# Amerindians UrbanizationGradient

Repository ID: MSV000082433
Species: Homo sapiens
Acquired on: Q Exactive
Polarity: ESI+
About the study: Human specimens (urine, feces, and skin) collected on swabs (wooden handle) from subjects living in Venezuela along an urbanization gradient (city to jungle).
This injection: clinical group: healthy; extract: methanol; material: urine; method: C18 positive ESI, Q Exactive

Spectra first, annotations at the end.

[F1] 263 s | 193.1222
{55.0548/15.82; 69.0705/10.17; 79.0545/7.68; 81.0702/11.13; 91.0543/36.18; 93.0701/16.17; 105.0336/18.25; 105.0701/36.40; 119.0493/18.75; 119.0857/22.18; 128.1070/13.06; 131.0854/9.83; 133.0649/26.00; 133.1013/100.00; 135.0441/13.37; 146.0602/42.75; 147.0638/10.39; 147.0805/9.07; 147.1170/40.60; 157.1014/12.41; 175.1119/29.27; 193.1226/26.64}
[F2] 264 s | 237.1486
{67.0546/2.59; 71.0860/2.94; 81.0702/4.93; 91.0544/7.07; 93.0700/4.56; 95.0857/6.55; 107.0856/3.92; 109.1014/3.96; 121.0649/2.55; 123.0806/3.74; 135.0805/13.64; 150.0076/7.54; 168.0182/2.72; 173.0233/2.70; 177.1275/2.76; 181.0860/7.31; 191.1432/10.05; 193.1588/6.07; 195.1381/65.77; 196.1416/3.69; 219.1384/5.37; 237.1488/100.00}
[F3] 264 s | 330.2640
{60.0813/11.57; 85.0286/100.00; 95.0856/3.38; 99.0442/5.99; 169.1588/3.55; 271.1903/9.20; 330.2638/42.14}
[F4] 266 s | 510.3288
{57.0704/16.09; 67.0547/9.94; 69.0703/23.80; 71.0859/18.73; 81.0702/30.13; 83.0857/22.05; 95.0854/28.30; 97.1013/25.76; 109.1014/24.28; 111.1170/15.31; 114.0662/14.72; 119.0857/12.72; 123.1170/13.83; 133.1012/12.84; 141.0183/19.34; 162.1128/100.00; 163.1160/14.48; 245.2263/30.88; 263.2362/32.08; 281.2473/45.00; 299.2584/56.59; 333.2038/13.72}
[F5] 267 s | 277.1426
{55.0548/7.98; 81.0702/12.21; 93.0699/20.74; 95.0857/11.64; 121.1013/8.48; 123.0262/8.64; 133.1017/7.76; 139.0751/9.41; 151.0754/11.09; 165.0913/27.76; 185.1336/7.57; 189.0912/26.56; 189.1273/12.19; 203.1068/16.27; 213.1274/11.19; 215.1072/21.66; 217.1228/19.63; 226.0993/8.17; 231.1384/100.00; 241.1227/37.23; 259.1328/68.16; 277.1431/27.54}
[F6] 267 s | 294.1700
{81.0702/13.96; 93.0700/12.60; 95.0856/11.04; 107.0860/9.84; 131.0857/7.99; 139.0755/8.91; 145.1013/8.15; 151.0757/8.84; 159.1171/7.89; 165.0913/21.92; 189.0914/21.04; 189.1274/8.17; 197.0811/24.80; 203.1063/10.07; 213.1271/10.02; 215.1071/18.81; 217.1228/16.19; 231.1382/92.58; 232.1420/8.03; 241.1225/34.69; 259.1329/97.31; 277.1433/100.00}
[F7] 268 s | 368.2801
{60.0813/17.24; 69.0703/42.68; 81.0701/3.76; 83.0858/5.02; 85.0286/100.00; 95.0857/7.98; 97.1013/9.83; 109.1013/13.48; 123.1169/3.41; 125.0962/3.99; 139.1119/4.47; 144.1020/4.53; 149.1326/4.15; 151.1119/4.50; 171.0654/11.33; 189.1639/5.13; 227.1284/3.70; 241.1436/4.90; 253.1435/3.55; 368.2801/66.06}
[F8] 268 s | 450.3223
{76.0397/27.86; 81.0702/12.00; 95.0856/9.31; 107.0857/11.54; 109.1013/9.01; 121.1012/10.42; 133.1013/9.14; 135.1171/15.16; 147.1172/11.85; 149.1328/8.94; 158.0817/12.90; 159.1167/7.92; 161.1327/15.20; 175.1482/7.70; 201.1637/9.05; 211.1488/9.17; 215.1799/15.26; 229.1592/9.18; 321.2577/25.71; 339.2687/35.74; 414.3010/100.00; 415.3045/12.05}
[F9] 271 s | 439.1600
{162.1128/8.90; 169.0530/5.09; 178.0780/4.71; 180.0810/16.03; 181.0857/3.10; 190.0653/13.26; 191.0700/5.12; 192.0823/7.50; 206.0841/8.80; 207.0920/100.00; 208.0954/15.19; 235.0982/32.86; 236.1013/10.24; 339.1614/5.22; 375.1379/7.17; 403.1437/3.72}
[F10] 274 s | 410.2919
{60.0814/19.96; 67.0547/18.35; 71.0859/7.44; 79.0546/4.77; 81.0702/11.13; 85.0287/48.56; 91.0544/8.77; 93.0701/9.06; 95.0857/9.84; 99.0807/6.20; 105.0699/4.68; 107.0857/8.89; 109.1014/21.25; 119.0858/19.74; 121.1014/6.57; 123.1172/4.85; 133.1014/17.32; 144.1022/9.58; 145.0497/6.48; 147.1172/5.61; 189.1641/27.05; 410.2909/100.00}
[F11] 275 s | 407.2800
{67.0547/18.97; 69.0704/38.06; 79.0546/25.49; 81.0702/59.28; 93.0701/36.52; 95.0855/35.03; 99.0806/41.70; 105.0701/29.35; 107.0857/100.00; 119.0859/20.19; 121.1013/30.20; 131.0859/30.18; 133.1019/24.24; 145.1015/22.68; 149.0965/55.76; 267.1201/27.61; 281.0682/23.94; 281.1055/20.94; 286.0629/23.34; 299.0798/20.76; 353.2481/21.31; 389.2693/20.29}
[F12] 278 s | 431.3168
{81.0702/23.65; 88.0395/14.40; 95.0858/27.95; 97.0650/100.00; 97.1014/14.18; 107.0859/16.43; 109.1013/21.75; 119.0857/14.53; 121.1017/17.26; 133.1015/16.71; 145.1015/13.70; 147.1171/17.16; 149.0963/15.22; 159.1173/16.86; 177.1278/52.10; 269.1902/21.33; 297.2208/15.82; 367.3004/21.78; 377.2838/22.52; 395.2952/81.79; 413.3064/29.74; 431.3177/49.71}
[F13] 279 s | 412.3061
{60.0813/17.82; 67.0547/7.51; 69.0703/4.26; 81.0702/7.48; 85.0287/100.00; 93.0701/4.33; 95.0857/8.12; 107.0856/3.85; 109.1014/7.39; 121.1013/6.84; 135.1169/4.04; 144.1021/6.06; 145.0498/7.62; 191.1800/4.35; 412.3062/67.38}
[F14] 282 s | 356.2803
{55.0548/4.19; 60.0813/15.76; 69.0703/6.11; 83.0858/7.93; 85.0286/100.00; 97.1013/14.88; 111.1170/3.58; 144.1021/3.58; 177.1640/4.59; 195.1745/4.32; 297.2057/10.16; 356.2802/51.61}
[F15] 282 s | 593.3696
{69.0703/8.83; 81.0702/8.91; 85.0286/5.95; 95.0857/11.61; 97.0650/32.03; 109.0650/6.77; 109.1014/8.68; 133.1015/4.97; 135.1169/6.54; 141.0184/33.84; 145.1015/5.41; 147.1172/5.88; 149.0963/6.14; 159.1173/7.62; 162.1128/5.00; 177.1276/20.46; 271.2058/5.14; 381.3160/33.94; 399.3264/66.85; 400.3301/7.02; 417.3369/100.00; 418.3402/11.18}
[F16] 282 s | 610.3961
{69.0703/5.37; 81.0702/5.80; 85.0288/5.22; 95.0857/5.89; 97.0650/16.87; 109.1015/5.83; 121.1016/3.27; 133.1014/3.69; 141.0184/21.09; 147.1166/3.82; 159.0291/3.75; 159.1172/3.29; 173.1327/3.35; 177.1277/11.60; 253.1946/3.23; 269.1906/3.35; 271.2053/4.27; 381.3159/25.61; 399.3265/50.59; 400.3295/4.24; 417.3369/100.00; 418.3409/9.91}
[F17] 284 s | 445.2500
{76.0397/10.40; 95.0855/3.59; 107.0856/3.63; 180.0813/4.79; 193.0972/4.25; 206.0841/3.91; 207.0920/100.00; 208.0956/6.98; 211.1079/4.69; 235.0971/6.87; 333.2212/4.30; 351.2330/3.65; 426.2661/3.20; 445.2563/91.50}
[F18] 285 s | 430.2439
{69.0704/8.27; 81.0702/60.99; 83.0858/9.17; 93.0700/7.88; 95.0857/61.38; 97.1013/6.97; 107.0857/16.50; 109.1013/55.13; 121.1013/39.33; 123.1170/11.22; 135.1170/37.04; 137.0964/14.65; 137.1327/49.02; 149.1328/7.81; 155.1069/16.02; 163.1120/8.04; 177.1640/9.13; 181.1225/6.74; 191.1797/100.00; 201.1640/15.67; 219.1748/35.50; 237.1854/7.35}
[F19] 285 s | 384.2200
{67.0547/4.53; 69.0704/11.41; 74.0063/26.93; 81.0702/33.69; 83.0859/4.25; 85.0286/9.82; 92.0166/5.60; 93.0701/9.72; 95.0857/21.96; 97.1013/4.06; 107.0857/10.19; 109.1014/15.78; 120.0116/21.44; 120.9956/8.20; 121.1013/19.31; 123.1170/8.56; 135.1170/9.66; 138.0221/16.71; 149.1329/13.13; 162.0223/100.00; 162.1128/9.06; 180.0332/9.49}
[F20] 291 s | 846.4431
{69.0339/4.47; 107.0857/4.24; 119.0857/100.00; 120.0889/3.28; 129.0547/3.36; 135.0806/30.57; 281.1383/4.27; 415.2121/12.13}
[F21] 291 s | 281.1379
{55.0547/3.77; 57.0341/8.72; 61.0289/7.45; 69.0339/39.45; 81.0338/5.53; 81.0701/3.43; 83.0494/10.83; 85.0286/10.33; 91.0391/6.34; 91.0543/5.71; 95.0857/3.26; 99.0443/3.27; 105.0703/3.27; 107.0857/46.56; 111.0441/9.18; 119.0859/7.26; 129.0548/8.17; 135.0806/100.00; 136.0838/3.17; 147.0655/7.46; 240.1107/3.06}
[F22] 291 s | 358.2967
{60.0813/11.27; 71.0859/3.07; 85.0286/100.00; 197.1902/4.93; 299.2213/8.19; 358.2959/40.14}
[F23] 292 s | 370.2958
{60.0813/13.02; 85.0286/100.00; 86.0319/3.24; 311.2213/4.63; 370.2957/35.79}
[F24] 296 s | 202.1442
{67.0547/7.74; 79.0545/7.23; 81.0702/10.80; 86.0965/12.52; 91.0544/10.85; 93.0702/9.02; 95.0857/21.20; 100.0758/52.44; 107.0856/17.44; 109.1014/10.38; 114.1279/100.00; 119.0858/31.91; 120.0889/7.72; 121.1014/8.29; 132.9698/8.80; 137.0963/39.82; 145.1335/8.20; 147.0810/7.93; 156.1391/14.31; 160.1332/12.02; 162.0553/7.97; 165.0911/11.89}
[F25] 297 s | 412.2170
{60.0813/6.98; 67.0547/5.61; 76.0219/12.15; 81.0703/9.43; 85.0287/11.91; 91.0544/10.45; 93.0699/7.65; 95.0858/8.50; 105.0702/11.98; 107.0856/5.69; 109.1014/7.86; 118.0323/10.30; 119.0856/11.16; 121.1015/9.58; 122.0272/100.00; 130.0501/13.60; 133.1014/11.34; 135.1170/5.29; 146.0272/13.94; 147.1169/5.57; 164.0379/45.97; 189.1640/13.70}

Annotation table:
F1 (193.1222): Ion formula C12H17O2+; adduct and structure open. (p = 1.00).
Chance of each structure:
  Jasmonic acid, CCC=CCC1C(=O)CCC1CC(=O)O as [M+H-H2O]+ 27%
  CC1(C)C2CC=C(C=CC(=O)O)C1C2 as [M+H]+ 8%
  not listed 65%
Peak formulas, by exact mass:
  193.1226 = C12H17O2+ precursor
  175.1119 = C12H15O+
  157.1014 = C12H13+
  147.1170 = C11H15+
  147.0805 = C10H11O+
  135.0441 = C8H7O2+
  133.1013 = C10H13+
  133.0649 = C9H9O+
  131.0854 = C10H11+
  119.0857 = C9H11+
  119.0493 = C8H7O+
  105.0701 = C8H9+
  105.0336 = C7H5O+
  93.0701 = C7H9+
  91.0543 = C7H7+
  81.0702 = C6H9+
  79.0545 = C6H7+
  69.0705 = C5H9+
  55.0548 = C4H7+
F2 (237.1486): Ion formula C14H21O3+; adduct and structure open. (p = 1.00).
Peak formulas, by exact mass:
  237.1488 = C14H21O3+ precursor
  219.1384 = C14H19O2+
  195.1381 = C12H19O2+
  193.1588 = C13H21O+
  191.1432 = C13H19O+
  181.0860 = C10H13O3+
  177.1275 = C12H17O+
  135.0805 = C9H11O+
  123.0806 = C8H11O+
  109.1014 = C8H13+
  107.0856 = C8H11+
  95.0857 = C7H11+
  93.0700 = C7H9+
  91.0544 = C7H7+
  81.0702 = C6H9+
  71.0860 = C5H11+
F3 (330.2640): Fragments are those of a acylcarnitine. Mass fits CAR 11:0, C18H35NO4, as [M+H]+.
Peak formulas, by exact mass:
  330.2638 = C18H36NO4+ precursor
  271.1903 = C15H27O4+
  99.0442 = C5H7O2+
  85.0286 = C4H5O2+
  60.0813 = C3H10N+
F4 (510.3288): Ion formula C24H48NO10+; adduct and structure open. Likely class: Fatty Acyls. (p = 0.93).
Peak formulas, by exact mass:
  299.2584 = C18H35O3+
  281.2473 = C18H33O2+
  263.2362 = C18H31O+
  245.2263 = C18H29+
  162.1128 = C7H16NO3+
  141.0183 = C6H5O4+
  133.1012 = C10H13+
  123.1170 = C9H15+
  119.0857 = C9H11+
  111.1170 = C8H15+
  109.1014 = C8H13+
  97.1013 = C7H13+
  95.0854 = C7H11+
  83.0857 = C6H11+
  81.0702 = C6H9+
  71.0859 = C5H11+
  69.0703 = C5H9+
  67.0547 = C5H7+
  57.0704 = C4H9+
F5 (277.1426): Ion formula C16H21O4+; adduct and structure open. Co-elutes with F6, which gives this ion as a fragment: possibly formed in the source.
Peak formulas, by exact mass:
  277.1431 = C16H21O4+ precursor
  259.1328 = C16H19O3+
  241.1227 = C16H17O2+
  231.1384 = C15H19O2+
  217.1228 = C14H17O2+
  215.1072 = C14H15O2+
  213.1274 = C15H17O+
  203.1068 = C13H15O2+
  189.1273 = C13H17O+
  189.0912 = C12H13O2+
  185.1336 = C14H17+
  165.0913 = C10H13O2+
  151.0754 = C9H11O2+
  139.0751 = C8H11O2+
  133.1017 = C10H13+
  121.1013 = C9H13+
  95.0857 = C7H11+
  93.0699 = C7H9+
  81.0702 = C6H9+
  55.0548 = C4H7+
F6 (294.1700): Ion C16H24NO4+, likely [M+NH4]+ of C16H20O4; structure open. (p = 0.97).
Chance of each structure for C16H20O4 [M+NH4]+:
  CC1=C(C)C(=O)C(CCC2(C)CCC(=O)O2)=C(C)C1=O 26%
  not listed 74%
Peak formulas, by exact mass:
  277.1433 = C16H21O4+
  259.1329 = C16H19O3+
  241.1225 = C16H17O2+
  231.1382 = C15H19O2+
  217.1228 = C14H17O2+
  215.1071 = C14H15O2+
  213.1271 = C15H17O+
  203.1063 = C13H15O2+
  197.0811 = C10H13O4+
  189.1274 = C13H17O+
  189.0914 = C12H13O2+
  165.0913 = C10H13O2+
  159.1171 = C12H15+
  151.0757 = C9H11O2+
  145.1013 = C11H13+
  139.0755 = C8H11O2+
  131.0857 = C10H11+
  107.0860 = C8H11+
  95.0856 = C7H11+
  93.0700 = C7H9+
  81.0702 = C6H9+
F7 (368.2801): Level 3: CAR 14:2 | C21H37NO4 | [M+H]+.
Peak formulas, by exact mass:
  368.2801 = C21H38NO4+ precursor
  241.1436 = C13H21O4+
  189.1639 = C14H21+
  171.0654 = C8H11O4+
  151.1119 = C10H15O+
  149.1326 = C11H17+
  144.1020 = C7H14NO2+
  139.1119 = C9H15O+
  109.1013 = C8H13+
  97.1013 = C7H13+
  95.0857 = C7H11+
  85.0286 = C4H5O2+
  83.0858 = C6H11+
  69.0703 = C5H9+
  60.0813 = C3H10N+
F8 (450.3223): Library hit: Glycoursodeoxycholic acid; C26H43NO5; [M+H]+; CC(CCC(=O)NCC(=O)O)C1CCC2C3C(O)CC4CC(O)CCC4(C)C3CCC12C. The isomer glycodeoxycholic acid (CC(CCC(=O)NCC(=O)O)C1CCC2C3CCC4CC(O)CCC4(C)C3CC(O)C12C) fits about as well. Belongs to Steroids and steroid derivatives.
Peak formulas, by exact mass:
  414.3010 = C26H40NO3+
  339.2687 = C24H35O+
  321.2577 = C24H33+
  229.1592 = C16H21O+
  215.1799 = C16H23+
  211.1488 = C16H19+
  201.1637 = C15H21+
  175.1482 = C13H19+
  161.1327 = C12H17+
  159.1167 = C12H15+
  158.0817 = C7H12NO3+
  149.1328 = C11H17+
  147.1172 = C11H15+
  135.1171 = C10H15+
  133.1013 = C10H13+
  121.1012 = C9H13+
  109.1013 = C8H13+
  107.0857 = C8H11+
  95.0856 = C7H11+
  81.0702 = C6H9+
  76.0397 = C2H6NO2+
F9 (439.1600): No confident match or formula.
F10 (410.2919): [M+H]+ of CAR 16:3;O, C23H39NO5 (rule-based lipid annotation).
Peak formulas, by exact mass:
  410.2909 = C23H40NO5+ precursor
  189.1641 = C14H21+
  147.1172 = C11H15+
  145.0497 = C6H9O4+
  144.1022 = C7H14NO2+
  133.1014 = C10H13+
  123.1172 = C9H15+
  121.1014 = C9H13+
  119.0858 = C9H11+
  109.1014 = C8H13+
  107.0857 = C8H11+
  105.0699 = C8H9+
  99.0807 = C6H11O+
  95.0857 = C7H11+
  93.0701 = C7H9+
  91.0544 = C7H7+
  85.0287 = C4H5O2+
  81.0702 = C6H9+
  79.0546 = C6H7+
  71.0859 = C5H11+
  67.0547 = C5H7+
  60.0814 = C3H10N+
F11 (407.2800): Ion formula C24H39O5+; adduct and structure open. (p = 1.00).
Peak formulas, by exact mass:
  389.2693 = C24H37O4+
  353.2481 = C24H33O2+
  149.0965 = C10H13O+
  145.1015 = C11H13+
  133.1019 = C10H13+
  131.0859 = C10H11+
  121.1013 = C9H13+
  119.0859 = C9H11+
  107.0857 = C8H11+
  105.0701 = C8H9+
  99.0806 = C6H11O+
  95.0855 = C7H11+
  93.0701 = C7H9+
  81.0702 = C6H9+
  79.0546 = C6H7+
  69.0704 = C5H9+
  67.0547 = C5H7+
F12 (431.3168): [M+H]+ of C27H42O4: CC(CCCC(C)C1CCC2C3C(O)CC4=CC(=O)CCC4(C)C3CCC12C)C(=O)O. Likely class: Steroids and steroid derivatives. (p = 0.95).
Chance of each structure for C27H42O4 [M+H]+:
  CC(CCCC(C)C1CCC2C3C(O)CC4=CC(=O)CCC4(C)C3CCC12C)C(=O)O 95%
  not listed 5%
Peak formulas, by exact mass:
  431.3177 = C27H43O4+ precursor
  413.3064 = C27H41O3+
  395.2952 = C27H39O2+
  377.2838 = C27H37O+
  367.3004 = C26H39O+
  297.2208 = C21H29O+
  269.1902 = C19H25O+
  177.1278 = C12H17O+
  159.1173 = C12H15+
  149.0963 = C10H13O+
  147.1171 = C11H15+
  145.1015 = C11H13+
  133.1015 = C10H13+
  121.1017 = C9H13+
  119.0857 = C9H11+
  109.1013 = C8H13+
  107.0859 = C8H11+
  97.1014 = C7H13+
  97.0650 = C6H9O+
  95.0858 = C7H11+
  81.0702 = C6H9+
F13 (412.3061): Level 3: CAR 16:2;O | C23H41NO5 | [M+H]+. The places of the oxygens and of any double bond are not determined.
Peak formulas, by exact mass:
  412.3062 = C23H42NO5+ precursor
  191.1800 = C14H23+
  145.0498 = C6H9O4+
  144.1021 = C7H14NO2+
  135.1169 = C10H15+
  121.1013 = C9H13+
  109.1014 = C8H13+
  95.0857 = C7H11+
  93.0701 = C7H9+
  85.0287 = C4H5O2+
  81.0702 = C6H9+
  69.0703 = C5H9+
  67.0547 = C5H7+
  60.0813 = C3H10N+
F14 (356.2803): [M+H]+ of CAR 13:1, C20H37NO4 (rule-based lipid annotation).
Peak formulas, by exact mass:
  356.2802 = C20H38NO4+ precursor
  297.2057 = C17H29O4+
  195.1745 = C13H23O+
  177.1640 = C13H21+
  97.1013 = C7H13+
  85.0286 = C4H5O2+
  83.0858 = C6H11+
  69.0703 = C5H9+
  60.0813 = C3H10N+
  55.0548 = C4H7+
F15 (593.3696): Ion C33H53O9+, likely [M+H]+ of C33H52O9; structure open. Likely class: Steroids and steroid derivatives. (p = 0.97).
Peak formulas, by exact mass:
  417.3369 = C27H45O3+
  399.3264 = C27H43O2+
  381.3160 = C27H41O+
  271.2058 = C19H27O+
  177.1276 = C12H17O+
  159.1173 = C12H15+
  149.0963 = C10H13O+
  147.1172 = C11H15+
  145.1015 = C11H13+
  141.0184 = C6H5O4+
  135.1169 = C10H15+
  133.1015 = C10H13+
  109.1014 = C8H13+
  109.0650 = C7H9O+
  97.0650 = C6H9O+
  95.0857 = C7H11+
  85.0286 = C4H5O2+
  81.0702 = C6H9+
  69.0703 = C5H9+
F16 (610.3961): Ion C33H56NO9+, likely [M+NH4]+ of C33H52O9; structure open. (p = 0.94).
Peak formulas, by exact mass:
  417.3369 = C27H45O3+
  399.3265 = C27H43O2+
  381.3159 = C27H41O+
  271.2053 = C19H27O+
  177.1277 = C12H17O+
  141.0184 = C6H5O4+
  109.1015 = C8H13+
  97.0650 = C6H9O+
  95.0857 = C7H11+
  85.0288 = C4H5O2+
  81.0702 = C6H9+
  69.0703 = C5H9+
F17 (445.2500): Not annotated.
F18 (430.2439): Ion C21H36NO8+, likely [M+NH4]+ of C21H32O8; structure open. (p = 0.96).
Peak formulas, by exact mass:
  237.1854 = C15H25O2+
  219.1748 = C15H23O+
  201.1640 = C15H21+
  191.1797 = C14H23+
  181.1225 = C11H17O2+
  177.1640 = C13H21+
  163.1120 = C11H15O+
  155.1069 = C9H15O2+
  149.1328 = C11H17+
  137.1327 = C10H17+
  137.0964 = C9H13O+
  135.1170 = C10H15+
  123.1170 = C9H15+
  121.1013 = C9H13+
  109.1013 = C8H13+
  107.0857 = C8H11+
  97.1013 = C7H13+
  95.0857 = C7H11+
  93.0700 = C7H9+
  83.0858 = C6H11+
  81.0702 = C6H9+
  69.0704 = C5H9+
F19 (384.2200): Ion C20H34NO4S+, likely [M+H]+ of C20H33NO4S; structure open. (p = 0.95).
Peak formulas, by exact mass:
  180.0332 = C5H10NO4S+
  162.1128 = C7H16NO3+
  162.0223 = C5H8NO3S+
  149.1329 = C11H17+
  138.0221 = C3H8NO3S+
  135.1170 = C10H15+
  123.1170 = C9H15+
  121.1013 = C9H13+
  120.9956 = C3H5O3S+
  120.0116 = C3H6NO2S+
  109.1014 = C8H13+
  107.0857 = C8H11+
  97.1013 = C7H13+
  95.0857 = C7H11+
  93.0701 = C7H9+
  92.0166 = C2H6NOS+
  85.0286 = C4H5O2+
  83.0859 = C6H11+
  81.0702 = C6H9+
  74.0063 = C2H4NS+
  69.0704 = C5H9+
  67.0547 = C5H7+
F20 (846.4431): Unknown.
F21 (281.1379): Ion formula C15H21O5+; adduct and structure open.
Chance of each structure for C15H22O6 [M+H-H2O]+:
  Cc1ccc(C2OC(CO)C(O)C(C(O)CO)O2)cc1C 27%
  Cc1ccc(C2OCC(O)C(C(O)C(O)CO)O2)cc1C 9%
  Cc1ccc(C2OCC(O)C(C(O)C(O)CO)O2)c(C)c1 7%
  not listed 57%
Peak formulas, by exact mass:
  147.0655 = C6H11O4+
  135.0806 = C9H11O+
  129.0548 = C6H9O3+
  119.0859 = C9H11+
  111.0441 = C6H7O2+
  107.0857 = C8H11+
  91.0543 = C7H7+
  91.0391 = C3H7O3+
  85.0286 = C4H5O2+
  83.0494 = C5H7O+
  81.0338 = C5H5O+
  69.0339 = C4H5O+
  61.0289 = C2H5O2+
  57.0341 = C3H5O+
F22 (358.2967): CAR 13:0, C20H39NO4, [M+H]+; acylcarnitine by its class-specific fragments. The spectrum gives chain length, not branching or attachment site.
Peak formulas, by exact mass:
  358.2959 = C20H40NO4+ precursor
  299.2213 = C17H31O4+
  197.1902 = C13H25O+
  85.0286 = C4H5O2+
  60.0813 = C3H10N+
F23 (370.2958): Level 3: CAR 14:1 | C21H39NO4 | [M+H]+.
Peak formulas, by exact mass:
  370.2957 = C21H40NO4+ precursor
  311.2213 = C18H31O4+
  85.0286 = C4H5O2+
  60.0813 = C3H10N+
F24 (202.1442): Ion C10H20NO3+, likely [M+H]+ of C10H19NO3; structure open. Likely class: Carboxylic acids and derivatives. (p = 0.99).
Chance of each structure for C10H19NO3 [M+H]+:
  N-Acetylaminooctanoic acid, CCCCCCC(NC(C)=O)C(=O)O 44%
  not listed 56%
Peak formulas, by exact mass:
  160.1332 = C8H18NO2+
  156.1391 = C9H18NO+
  137.0963 = C9H13O+
  121.1014 = C9H13+
  119.0858 = C9H11+
  114.1279 = C7H16N+
  109.1014 = C8H13+
  107.0856 = C8H11+
  100.0758 = C5H10NO+
  95.0857 = C7H11+
  93.0702 = C7H9+
  91.0544 = C7H7+
  86.0965 = C5H12N+
  81.0702 = C6H9+
  79.0545 = C6H7+
  67.0547 = C5H7+
F25 (412.2170): Ion C21H34NO5S+, likely [M+H]+ of C21H33NO5S; structure open. Likely class: Carboxylic acids and derivatives.
Chance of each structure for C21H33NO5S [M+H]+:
  CCCCCCCC=CC=CC=CC(CC(=O)O)SCC(NC(C)=O)C(=O)O (in silico) 14%
  CCCCCC=CC=CC=CC(CCCC(=O)O)SCC(NC(C)=O)C(=O)O (in silico) 3%
  not listed 83%
Peak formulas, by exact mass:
  189.1640 = C14H21+
  164.0379 = C5H10NO3S+
  147.1169 = C11H15+
  146.0272 = C5H8NO2S+
  135.1170 = C10H15+
  133.1014 = C10H13+
  130.0501 = C5H8NO3+
  122.0272 = C3H8NO2S+
  121.1015 = C9H13+
  119.0856 = C9H11+
  118.0323 = C4H8NOS+
  109.1014 = C8H13+
  107.0856 = C8H11+
  105.0702 = C8H9+
  95.0858 = C7H11+
  93.0699 = C7H9+
  91.0544 = C7H7+
  85.0287 = C4H5O2+
  81.0703 = C6H9+
  76.0219 = C2H6NS+
  67.0547 = C5H7+
  60.0813 = C3H10N+
